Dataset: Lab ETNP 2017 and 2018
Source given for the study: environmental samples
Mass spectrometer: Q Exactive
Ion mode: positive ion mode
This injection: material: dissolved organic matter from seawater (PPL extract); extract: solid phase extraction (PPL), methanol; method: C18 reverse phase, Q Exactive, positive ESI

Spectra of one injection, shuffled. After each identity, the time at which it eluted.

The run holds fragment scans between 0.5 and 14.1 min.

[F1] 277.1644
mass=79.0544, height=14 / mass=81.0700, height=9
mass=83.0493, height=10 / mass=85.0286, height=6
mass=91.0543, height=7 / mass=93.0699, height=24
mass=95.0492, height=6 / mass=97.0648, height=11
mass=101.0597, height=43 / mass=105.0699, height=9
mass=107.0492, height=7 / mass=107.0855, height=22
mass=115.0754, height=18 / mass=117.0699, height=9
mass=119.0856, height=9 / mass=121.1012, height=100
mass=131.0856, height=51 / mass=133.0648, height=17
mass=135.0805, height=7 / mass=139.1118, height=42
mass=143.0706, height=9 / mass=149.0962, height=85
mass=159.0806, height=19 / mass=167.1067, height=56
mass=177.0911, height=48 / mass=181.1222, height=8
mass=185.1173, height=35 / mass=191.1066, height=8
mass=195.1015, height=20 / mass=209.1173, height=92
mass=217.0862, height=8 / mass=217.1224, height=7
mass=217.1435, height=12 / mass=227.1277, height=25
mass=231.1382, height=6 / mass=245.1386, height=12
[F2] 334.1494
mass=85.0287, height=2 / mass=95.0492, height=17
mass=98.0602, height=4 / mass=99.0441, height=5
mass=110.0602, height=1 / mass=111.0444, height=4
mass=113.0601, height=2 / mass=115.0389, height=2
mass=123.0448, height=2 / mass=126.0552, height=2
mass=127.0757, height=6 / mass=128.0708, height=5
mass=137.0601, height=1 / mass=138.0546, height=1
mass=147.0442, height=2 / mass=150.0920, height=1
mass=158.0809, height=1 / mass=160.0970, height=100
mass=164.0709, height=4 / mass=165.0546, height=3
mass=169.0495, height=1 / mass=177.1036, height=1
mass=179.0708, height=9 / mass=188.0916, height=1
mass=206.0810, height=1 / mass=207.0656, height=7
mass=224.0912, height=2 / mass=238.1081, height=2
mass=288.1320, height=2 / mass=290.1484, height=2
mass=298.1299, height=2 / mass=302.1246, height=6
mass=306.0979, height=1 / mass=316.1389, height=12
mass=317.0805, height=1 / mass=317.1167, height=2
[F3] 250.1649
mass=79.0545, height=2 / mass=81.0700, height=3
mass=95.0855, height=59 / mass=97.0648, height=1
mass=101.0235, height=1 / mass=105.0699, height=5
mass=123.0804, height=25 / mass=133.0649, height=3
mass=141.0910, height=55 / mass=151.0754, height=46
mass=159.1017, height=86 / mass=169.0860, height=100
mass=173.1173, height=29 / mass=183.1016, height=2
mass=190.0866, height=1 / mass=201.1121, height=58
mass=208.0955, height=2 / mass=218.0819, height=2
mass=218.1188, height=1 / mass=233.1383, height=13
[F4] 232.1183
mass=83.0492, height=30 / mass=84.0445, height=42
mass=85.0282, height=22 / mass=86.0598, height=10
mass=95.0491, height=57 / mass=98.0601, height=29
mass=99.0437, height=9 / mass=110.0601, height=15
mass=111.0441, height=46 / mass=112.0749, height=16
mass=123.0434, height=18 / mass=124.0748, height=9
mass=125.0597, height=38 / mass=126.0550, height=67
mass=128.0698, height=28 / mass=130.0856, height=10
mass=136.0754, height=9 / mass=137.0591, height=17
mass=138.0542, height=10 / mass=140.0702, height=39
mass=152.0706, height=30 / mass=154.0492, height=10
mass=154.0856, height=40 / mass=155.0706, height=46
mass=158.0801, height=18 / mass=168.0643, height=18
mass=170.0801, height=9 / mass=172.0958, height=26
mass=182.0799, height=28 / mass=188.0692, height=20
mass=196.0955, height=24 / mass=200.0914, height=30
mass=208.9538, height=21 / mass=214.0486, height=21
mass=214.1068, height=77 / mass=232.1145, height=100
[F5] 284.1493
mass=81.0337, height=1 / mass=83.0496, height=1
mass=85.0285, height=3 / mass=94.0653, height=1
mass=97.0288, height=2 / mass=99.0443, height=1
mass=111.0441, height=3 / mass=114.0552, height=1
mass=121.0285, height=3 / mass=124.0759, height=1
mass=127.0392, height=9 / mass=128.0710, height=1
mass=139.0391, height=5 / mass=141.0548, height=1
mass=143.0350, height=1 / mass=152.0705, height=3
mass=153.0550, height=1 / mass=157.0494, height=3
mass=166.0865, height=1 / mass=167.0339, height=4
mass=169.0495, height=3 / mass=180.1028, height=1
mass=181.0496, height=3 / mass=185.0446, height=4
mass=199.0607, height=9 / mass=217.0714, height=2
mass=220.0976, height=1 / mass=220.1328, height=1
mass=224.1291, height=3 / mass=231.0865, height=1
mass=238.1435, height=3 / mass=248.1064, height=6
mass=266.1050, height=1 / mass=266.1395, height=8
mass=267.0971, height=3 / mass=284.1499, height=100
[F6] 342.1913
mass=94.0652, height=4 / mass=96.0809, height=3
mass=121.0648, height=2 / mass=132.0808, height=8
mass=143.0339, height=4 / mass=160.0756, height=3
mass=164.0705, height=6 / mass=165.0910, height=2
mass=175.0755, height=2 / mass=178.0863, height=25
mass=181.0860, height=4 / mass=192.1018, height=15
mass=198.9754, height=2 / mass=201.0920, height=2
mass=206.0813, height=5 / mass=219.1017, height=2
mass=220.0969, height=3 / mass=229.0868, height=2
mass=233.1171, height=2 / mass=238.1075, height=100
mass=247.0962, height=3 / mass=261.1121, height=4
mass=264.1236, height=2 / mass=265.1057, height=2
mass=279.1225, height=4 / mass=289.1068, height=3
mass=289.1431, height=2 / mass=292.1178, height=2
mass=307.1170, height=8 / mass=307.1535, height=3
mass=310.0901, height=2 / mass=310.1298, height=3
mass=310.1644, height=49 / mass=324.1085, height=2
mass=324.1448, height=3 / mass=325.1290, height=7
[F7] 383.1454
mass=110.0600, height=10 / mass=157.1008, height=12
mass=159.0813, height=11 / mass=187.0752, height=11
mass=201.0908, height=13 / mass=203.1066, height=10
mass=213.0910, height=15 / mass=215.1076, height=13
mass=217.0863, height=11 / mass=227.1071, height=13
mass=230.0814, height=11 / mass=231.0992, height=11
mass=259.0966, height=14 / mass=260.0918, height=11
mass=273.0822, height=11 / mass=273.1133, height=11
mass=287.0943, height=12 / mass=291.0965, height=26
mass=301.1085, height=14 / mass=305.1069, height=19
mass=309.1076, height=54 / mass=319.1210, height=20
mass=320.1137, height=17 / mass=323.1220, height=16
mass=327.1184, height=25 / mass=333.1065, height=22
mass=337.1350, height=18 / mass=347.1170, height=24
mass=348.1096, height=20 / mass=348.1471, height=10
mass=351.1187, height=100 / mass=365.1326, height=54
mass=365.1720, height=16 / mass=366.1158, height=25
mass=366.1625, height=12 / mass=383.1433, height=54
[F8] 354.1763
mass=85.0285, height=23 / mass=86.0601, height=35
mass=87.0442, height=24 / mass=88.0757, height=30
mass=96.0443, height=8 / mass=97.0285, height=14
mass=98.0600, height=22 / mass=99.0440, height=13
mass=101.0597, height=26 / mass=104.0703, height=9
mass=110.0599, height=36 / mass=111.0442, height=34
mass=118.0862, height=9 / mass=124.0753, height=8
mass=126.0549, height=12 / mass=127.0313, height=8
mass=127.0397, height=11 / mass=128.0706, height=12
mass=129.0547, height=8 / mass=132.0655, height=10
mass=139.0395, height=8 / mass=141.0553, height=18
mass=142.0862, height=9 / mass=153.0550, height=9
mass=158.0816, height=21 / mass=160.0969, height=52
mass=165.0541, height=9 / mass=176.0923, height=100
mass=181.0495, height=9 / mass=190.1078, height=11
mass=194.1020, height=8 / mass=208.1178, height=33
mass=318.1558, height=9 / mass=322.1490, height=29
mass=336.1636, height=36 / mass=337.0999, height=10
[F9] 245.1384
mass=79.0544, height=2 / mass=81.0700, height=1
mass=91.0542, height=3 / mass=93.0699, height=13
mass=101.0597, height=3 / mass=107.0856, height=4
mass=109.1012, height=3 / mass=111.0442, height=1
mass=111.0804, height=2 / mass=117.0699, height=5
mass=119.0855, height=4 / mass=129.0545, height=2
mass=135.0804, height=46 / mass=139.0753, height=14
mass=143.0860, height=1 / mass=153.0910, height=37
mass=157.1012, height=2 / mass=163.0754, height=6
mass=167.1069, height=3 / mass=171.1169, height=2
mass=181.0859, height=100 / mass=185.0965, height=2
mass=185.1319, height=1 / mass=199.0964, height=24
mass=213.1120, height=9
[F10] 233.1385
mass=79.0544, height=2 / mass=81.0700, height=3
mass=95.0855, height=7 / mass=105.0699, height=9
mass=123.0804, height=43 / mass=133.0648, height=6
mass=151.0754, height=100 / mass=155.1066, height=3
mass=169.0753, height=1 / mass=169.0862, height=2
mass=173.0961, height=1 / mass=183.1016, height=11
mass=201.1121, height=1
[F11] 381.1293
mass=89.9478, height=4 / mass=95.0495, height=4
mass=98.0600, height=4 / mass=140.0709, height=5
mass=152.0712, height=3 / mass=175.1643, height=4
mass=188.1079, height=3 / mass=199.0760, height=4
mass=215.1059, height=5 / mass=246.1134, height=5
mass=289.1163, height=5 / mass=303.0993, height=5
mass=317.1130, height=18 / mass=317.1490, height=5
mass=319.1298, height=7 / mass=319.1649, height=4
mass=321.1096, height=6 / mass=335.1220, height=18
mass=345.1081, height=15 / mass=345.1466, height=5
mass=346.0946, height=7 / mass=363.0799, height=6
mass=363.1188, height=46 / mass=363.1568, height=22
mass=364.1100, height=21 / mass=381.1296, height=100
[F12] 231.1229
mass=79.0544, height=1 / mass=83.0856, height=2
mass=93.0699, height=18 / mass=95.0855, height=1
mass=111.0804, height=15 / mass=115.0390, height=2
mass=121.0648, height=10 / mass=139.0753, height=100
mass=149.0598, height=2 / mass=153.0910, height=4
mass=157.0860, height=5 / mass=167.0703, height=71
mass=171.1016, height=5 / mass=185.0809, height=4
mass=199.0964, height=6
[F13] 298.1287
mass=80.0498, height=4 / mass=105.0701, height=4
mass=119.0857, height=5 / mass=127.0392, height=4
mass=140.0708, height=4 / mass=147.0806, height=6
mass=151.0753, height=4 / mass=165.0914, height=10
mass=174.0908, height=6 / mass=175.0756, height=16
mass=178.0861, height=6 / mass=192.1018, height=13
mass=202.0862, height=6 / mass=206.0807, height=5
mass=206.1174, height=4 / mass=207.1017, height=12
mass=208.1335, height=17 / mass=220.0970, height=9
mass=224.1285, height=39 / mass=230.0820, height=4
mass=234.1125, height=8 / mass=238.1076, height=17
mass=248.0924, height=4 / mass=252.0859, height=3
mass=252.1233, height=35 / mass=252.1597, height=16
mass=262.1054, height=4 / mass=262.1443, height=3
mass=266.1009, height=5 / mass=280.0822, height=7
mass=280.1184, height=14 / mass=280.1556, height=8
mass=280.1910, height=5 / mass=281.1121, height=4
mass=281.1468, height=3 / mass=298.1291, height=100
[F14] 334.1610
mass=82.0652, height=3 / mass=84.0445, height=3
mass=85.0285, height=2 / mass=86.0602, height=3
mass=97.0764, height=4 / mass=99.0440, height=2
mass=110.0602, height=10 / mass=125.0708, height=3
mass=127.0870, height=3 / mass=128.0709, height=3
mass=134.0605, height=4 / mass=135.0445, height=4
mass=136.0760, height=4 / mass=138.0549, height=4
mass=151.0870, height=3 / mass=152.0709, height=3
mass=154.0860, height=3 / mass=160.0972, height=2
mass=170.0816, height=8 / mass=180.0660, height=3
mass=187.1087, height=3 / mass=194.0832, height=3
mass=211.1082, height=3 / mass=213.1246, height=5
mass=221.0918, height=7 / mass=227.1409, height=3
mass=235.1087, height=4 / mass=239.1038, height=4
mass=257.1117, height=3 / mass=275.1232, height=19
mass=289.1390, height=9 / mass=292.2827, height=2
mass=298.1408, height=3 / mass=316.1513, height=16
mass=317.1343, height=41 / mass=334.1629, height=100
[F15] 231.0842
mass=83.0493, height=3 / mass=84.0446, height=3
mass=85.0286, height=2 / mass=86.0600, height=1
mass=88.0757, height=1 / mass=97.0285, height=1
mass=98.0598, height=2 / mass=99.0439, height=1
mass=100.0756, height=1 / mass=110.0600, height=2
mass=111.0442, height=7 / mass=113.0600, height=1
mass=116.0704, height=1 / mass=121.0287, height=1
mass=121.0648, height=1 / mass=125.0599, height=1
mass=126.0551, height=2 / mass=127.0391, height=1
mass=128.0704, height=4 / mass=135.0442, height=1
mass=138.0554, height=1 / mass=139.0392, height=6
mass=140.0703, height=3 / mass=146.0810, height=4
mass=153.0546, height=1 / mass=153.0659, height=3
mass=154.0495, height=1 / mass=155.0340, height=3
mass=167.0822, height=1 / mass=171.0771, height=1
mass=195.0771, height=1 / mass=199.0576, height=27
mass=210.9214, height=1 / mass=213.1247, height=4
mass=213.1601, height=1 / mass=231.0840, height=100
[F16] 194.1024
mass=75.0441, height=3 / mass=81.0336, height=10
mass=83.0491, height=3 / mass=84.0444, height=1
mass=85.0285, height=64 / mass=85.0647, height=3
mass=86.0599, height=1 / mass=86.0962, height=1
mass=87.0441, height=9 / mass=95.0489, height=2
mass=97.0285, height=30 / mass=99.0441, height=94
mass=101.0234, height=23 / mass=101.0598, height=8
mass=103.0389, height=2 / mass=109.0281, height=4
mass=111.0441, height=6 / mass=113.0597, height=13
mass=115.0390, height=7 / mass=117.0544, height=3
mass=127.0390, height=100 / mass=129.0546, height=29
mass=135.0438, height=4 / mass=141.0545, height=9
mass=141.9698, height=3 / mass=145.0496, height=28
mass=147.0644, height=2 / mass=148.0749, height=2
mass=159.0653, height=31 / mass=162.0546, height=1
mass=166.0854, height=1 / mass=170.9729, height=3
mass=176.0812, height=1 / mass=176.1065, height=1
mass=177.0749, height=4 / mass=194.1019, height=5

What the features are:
F1 (277.1644): Likely formula C13H24O6 ([M+H]+, ion C13H25O6+). It comes off at 393 s.
Fragment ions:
- 245.1386: C12H21O5+
- 227.1277: C12H19O4+
- 217.1435: C11H21O4+
- 209.1173: C12H17O3+
- 195.1015: C11H15O3+
- 191.1066: C12H15O2+
- 185.1173: C10H17O3+
- 181.1222: C11H17O2+
- 177.0911: C11H13O2+
- 167.1067: C10H15O2+
- 159.0806: C11H11O+
- 149.0962: C10H13O+
- 143.0706: C7H11O3+
- 139.1118: C9H15O+
- 135.0805: C9H11O+
- 133.0648: C9H9O+
- 131.0856: C10H11+
- 121.1012: C9H13+
- 119.0856: C9H11+
- 117.0699: C9H9+
- 115.0754: C6H11O2+
- 107.0855: C8H11+
- 107.0492: C7H7O+
- 105.0699: C8H9+
- 101.0597: C5H9O2+
- 97.0648: C6H9O+
- 95.0492: C6H7O+
- 93.0699: C7H9+
- 91.0543: C7H7+
- 85.0286: C4H5O2+
- 83.0493: C5H7O+
- 81.0700: C6H9+
- 79.0544: C6H7+
F2 (334.1494): Tentative composition C14H24NO8+. It comes off at 64 s.
Fragment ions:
- 316.1389: C14H22NO7+
- 302.1246: C13H20NO7+
- 207.0656: C11H11O4+
- 179.0708: C10H11O3+
- 164.0709: C9H10NO2+
- 160.0970: C7H14NO3+
- 128.0708: C6H10NO2+
- 127.0757: C7H11O2+
- 111.0444: C6H7O2+
- 99.0441: C5H7O2+
- 98.0602: C5H8NO+
- 95.0492: C6H7O+
F3 (250.1649): Composition C11H24NO5+; not identified further. It comes off at 401 s.
Fragment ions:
- 233.1383: C11H21O5+
- 201.1121: C10H17O4+
- 173.1173: C9H17O3+
- 169.0860: C9H13O3+
- 159.1017: C8H15O3+
- 151.0754: C9H11O2+
- 141.0910: C8H13O2+
- 123.0804: C8H11O+
- 105.0699: C8H9+
- 95.0855: C7H11+
F4 (232.1183): Composition C10H18NO5+; not identified further. It comes off at 57 s.
Fragment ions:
- 214.1068: C10H16NO4+
- 200.0914: C9H14NO4+
- 155.0706: C8H11O3+
- 154.0856: C8H12NO2+
- 154.0492: C7H8NO3+
- 152.0706: C8H10NO2+
- 140.0702: C7H10NO2+
- 138.0542: C7H8NO2+
- 137.0591: C8H9O2+
- 136.0754: C8H10NO+
- 130.0856: C6H12NO2+
- 128.0698: C6H10NO2+
- 126.0550: C6H8NO2+
- 125.0597: C7H9O2+
- 124.0748: C7H10NO+
- 123.0434: C7H7O2+
- 112.0749: C6H10NO+
- 111.0441: C6H7O2+
- 110.0601: C6H8NO+
- 99.0437: C5H7O2+
- 98.0601: C5H8NO+
- 95.0491: C6H7O+
- 86.0598: C4H8NO+
- 85.0282: C4H5O2+
- 84.0445: C4H6NO+
- 83.0492: C5H7O+
F5 (284.1493): Composition C14H22NO5+; not identified further. It comes off at 65 s.
Fragment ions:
- 284.1499: precursor
- 266.1395: C14H20NO4+
- 238.1435: C13H20NO3+
- 224.1291: C12H18NO3+
- 220.1328: C13H18NO2+
- 220.0976: C12H14NO3+
- 199.0607: C9H11O5+
- 185.0446: C8H9O5+
- 181.0496: C9H9O4+
- 180.1028: C10H14NO2+
- 169.0495: C8H9O4+
- 167.0339: C8H7O4+
- 166.0865: C9H12NO2+
- 157.0494: C7H9O4+
- 153.0550: C8H9O3+
- 152.0705: C8H10NO2+
- 141.0548: C7H9O3+
- 139.0391: C7H7O3+
- 128.0710: C6H10NO2+
- 127.0392: C6H7O3+
- 124.0759: C7H10NO+
- 121.0285: C7H5O2+
- 114.0552: C5H8NO2+
- 111.0441: C6H7O2+
- 99.0443: C5H7O2+
- 97.0288: C5H5O2+
- 94.0653: C6H8N+
- 85.0285: C4H5O2+
- 83.0496: C5H7O+
- 81.0337: C5H5O+
F6 (342.1913): Composition C17H28NO6+; not identified further. It comes off at 268 s.
Fragment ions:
- 310.1644: C16H24NO5+
- 238.1075: C12H16NO4+
- 192.1018: C11H14NO2+
- 181.0860: C10H13O3+
- 178.0863: C10H12NO2+
- 164.0705: C9H10NO2+
- 143.0339: C6H7O4+
- 132.0808: C9H10N+
F7 (383.1454): Ion C17H23N2O8+; neutral C17H22N2O8, RDBE 8; structure open. It comes off at 201 s.
Fragment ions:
- 383.1433: precursor
- 365.1326: C17H21N2O7+
- 351.1187: C16H19N2O7+
- 333.1065: C16H17N2O6+
- 327.1184: C14H19N2O7+
- 320.1137: C16H18NO6+
- 309.1076: C14H17N2O6+
- 291.0965: C14H15N2O5+
- 273.1133: C16H17O4+
- 260.0918: C14H14NO4+
- 259.0966: C15H15O4+
- 230.0814: C13H12NO3+
- 227.1071: C15H15O2+
- 217.0863: C13H13O3+
- 215.1076: C14H15O2+
- 213.0910: C14H13O2+
- 203.1066: C13H15O2+
- 201.0908: C13H13O2+
- 187.0752: C12H11O2+
- 159.0813: C11H11O+
- 157.1008: C12H13+
- 110.0600: C6H8NO+
F8 (354.1763): Composition C14H28NO9+; not identified further. Class: Organooxygen compounds. It comes off at 53 s.
Fragment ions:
- 336.1636: C14H26NO8+
- 322.1490: C13H24NO8+
- 318.1558: C14H24NO7+
- 208.1178: C8H18NO5+
- 194.1020: C7H16NO5+
- 190.1078: C8H16NO4+
- 181.0495: C9H9O4+
- 176.0923: C7H14NO4+
- 165.0541: C9H9O3+
- 160.0969: C7H14NO3+
- 158.0816: C7H12NO3+
- 153.0550: C8H9O3+
- 142.0862: C7H12NO2+
- 141.0553: C7H9O3+
- 139.0395: C7H7O3+
- 132.0655: C5H10NO3+
- 129.0547: C6H9O3+
- 128.0706: C6H10NO2+
- 127.0397: C6H7O3+
- 126.0549: C6H8NO2+
- 124.0753: C7H10NO+
- 118.0862: C5H12NO2+
- 111.0442: C6H7O2+
- 110.0599: C6H8NO+
- 104.0703: C4H10NO2+
- 101.0597: C5H9O2+
- 99.0440: C5H7O2+
- 98.0600: C5H8NO+
- 97.0285: C5H5O2+
- 96.0443: C5H6NO+
- 88.0757: C4H10NO+
- 87.0442: C4H7O2+
- 86.0601: C4H8NO+
- 85.0285: C4H5O2+
F9 (245.1384): Likely formula C12H20O5 ([M+H]+, ion C12H21O5+). It comes off at 417 s.
Fragment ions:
- 213.1120: C11H17O4+
- 199.0964: C10H15O4+
- 181.0859: C10H13O3+
- 163.0754: C10H11O2+
- 153.0910: C9H13O2+
- 139.0753: C8H11O2+
- 135.0804: C9H11O+
- 119.0855: C9H11+
- 117.0699: C9H9+
- 107.0856: C8H11+
- 93.0699: C7H9+
F10 (233.1385): Likely formula C11H20O5 ([M+H]+, ion C11H21O5+). It comes off at 366 s.
Fragment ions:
- 183.1016: C10H15O3+
- 151.0754: C9H11O2+
- 133.0648: C9H9O+
- 123.0804: C8H11O+
- 105.0699: C8H9+
- 95.0855: C7H11+
F11 (381.1293): Composition C17H21N2O8+; not identified further. It comes off at 100 s.
Fragment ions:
- 381.1296: precursor
- 363.1188: C17H19N2O7+
- 345.1081: C17H17N2O6+
- 321.1096: C15H17N2O6+
- 319.1298: C16H19N2O5+
- 317.1130: C16H17N2O5+
- 246.1134: C14H16NO3+
- 215.1059: C14H15O2+
- 199.0760: C13H11O2+
- 188.1079: C12H14NO+
- 152.0712: C8H10NO2+
- 140.0709: C7H10NO2+
- 98.0600: C5H8NO+
- 95.0495: C6H7O+
F12 (231.1229): Likely formula C11H18O5 ([M+H]+, ion C11H19O5+). It comes off at 375 s.
Structure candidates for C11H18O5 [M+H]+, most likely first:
- dimethyl 4-oxononanedioate, COC(=O)CCCCC(=O)CCC(=O)OC, p=0.18
- none of these, p=0.82
Fragment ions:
- 199.0964: C10H15O4+
- 185.0809: C9H13O4+
- 171.1016: C9H15O3+
- 167.0703: C9H11O3+
- 157.0860: C8H13O3+
- 139.0753: C8H11O2+
- 121.0648: C8H9O+
- 111.0804: C7H11O+
- 93.0699: C7H9+
F13 (298.1287): Likely formula C14H19NO6 ([M+H]+, ion C14H20NO6+). Class: Carboxylic acids and derivatives. It comes off at 179 s.
Fragment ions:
- 298.1291: precursor
- 280.1184: C14H18NO5+
- 252.1233: C13H18NO4+
- 252.0859: C12H14NO5+
- 248.0924: C13H14NO4+
- 238.1076: C12H16NO4+
- 234.1125: C13H16NO3+
- 230.0820: C13H12NO3+
- 224.1285: C12H18NO3+
- 220.0970: C12H14NO3+
- 208.1335: C12H18NO2+
- 207.1017: C12H15O3+
- 206.1174: C12H16NO2+
- 206.0807: C11H12NO3+
- 202.0862: C12H12NO2+
- 192.1018: C11H14NO2+
- 178.0861: C10H12NO2+
- 175.0756: C11H11O2+
- 174.0908: C11H12NO+
- 165.0914: C10H13O2+
- 151.0753: C9H11O2+
- 147.0806: C10H11O+
- 140.0708: C7H10NO2+
- 127.0392: C6H7O3+
- 119.0857: C9H11+
- 105.0701: C8H9+
- 80.0498: C5H6N+
F14 (334.1610): Likely formula C13H23N3O7 ([M+H]+, ion C13H24N3O7+). It comes off at 51 s.
Fragment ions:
- 334.1629: precursor
- 317.1343: C13H21N2O7+
- 316.1513: C13H22N3O6+
- 298.1408: C13H20N3O5+
- 289.1390: C12H21N2O6+
- 275.1232: C11H19N2O6+
- 239.1038: C11H15N2O4+
- 235.1087: C12H15N2O3+
- 221.0918: C11H13N2O3+
- 211.1082: C10H15N2O3+
- 187.1087: C8H15N2O3+
- 180.0660: C9H10NO3+
- 170.0816: C8H12NO3+
- 160.0972: C7H14NO3+
- 154.0860: C8H12NO2+
- 152.0709: C8H10NO2+
- 151.0870: C8H11N2O+
- 138.0549: C7H8NO2+
- 136.0760: C8H10NO+
- 135.0445: C8H7O2+
- 134.0605: C8H8NO+
- 128.0709: C6H10NO2+
- 127.0870: C6H11N2O+
- 125.0708: C6H9N2O+
- 110.0602: C6H8NO+
- 99.0440: C5H7O2+
- 97.0764: C5H9N2+
- 86.0602: C4H8NO+
- 85.0285: C4H5O2+
- 84.0445: C4H6NO+
- 82.0652: C5H8N+
F15 (231.0842): Likely formula C8H16O6 ([M+Na]+, ion C8H16NaO6+). It comes off at 54 s.
Fragment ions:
- 231.0840: precursor
- 199.0576: C7H12NaO5+
- 153.0546: C8H9O3+
- 139.0392: C7H7O3+
- 135.0442: C8H7O2+
- 125.0599: C7H9O2+
- 121.0287: C7H5O2+
- 111.0442: C6H7O2+
- 99.0439: C5H7O2+
- 97.0285: C5H5O2+
- 85.0286: C4H5O2+
- 83.0493: C5H7O+
F16 (194.1024): Likely formula C7H12O5 ([M+NH4]+, ion C7H16NO5+). It comes off at 55 s.
Fragment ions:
- 194.1019: precursor
- 159.0653: C7H11O4+
- 145.0496: C6H9O4+
- 141.0545: C7H9O3+
- 129.0546: C6H9O3+
- 127.0390: C6H7O3+
- 115.0390: C5H7O3+
- 113.0597: C6H9O2+
- 111.0441: C6H7O2+
- 101.0598: C5H9O2+
- 101.0234: C4H5O3+
- 99.0441: C5H7O2+
- 97.0285: C5H5O2+
- 87.0441: C4H7O2+
- 85.0285: C4H5O2+
- 81.0336: C5H5O+
